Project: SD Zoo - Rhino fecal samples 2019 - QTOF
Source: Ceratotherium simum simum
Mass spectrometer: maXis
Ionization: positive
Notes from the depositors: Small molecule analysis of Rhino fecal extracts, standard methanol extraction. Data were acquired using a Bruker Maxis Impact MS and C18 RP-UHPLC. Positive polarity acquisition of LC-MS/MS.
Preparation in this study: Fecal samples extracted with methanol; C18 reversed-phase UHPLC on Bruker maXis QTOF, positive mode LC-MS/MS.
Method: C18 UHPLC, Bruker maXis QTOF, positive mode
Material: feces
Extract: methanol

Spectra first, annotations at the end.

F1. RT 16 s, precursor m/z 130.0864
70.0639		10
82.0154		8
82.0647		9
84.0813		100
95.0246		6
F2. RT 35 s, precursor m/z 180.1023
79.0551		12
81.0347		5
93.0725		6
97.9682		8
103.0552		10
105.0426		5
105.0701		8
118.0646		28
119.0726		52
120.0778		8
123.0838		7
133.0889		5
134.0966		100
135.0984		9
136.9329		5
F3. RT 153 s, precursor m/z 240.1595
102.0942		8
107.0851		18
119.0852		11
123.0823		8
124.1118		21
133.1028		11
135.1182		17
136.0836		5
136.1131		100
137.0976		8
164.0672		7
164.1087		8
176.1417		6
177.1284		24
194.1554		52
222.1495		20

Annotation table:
F1 (130.0864): Likely formula C6H11NO2 ([M+H]+, ion C6H12NO2+). Class: Carboxylic acids and derivatives. (p = 0.94).
Peak formulas, by exact mass: m/z 82.0647 C5H8N+; m/z 84.0813 C5H10N+
Ranked candidates for C6H11NO2 [M+H]+: 0.13 N-Methyl-L-proline, CN1CCCC1C(=O)O; 0.04 Pipecolic acid, O=C(O)C1CCCCN1; 0.83 something else
F2 (180.1023): Likely formula C10H13NO2 ([M+H]+, ion C10H14NO2+).
Peak formulas, by exact mass: m/z 79.0551 C6H7+; m/z 103.0552 C8H7+; m/z 105.0701 C8H9+; m/z 118.0646 C8H8N+; m/z 119.0726 C8H9N+•; m/z 134.0966 C9H12N+
Ranked candidates for C10H13NO2 [M+H]+: 0.46 N-Methylphenylalanine, CNC(Cc1ccccc1)C(=O)O; 0.54 something else
F3 (240.1595): Composition C13H22NO3+; not identified further. (p = 0.97).
Peak formulas, by exact mass: m/z 107.0851 C8H11+; m/z 119.0852 C9H11+; m/z 124.1118 C8H14N+; m/z 136.1131 C9H14N+; m/z 177.1284 C12H17O+; m/z 222.1495 C13H20NO2+
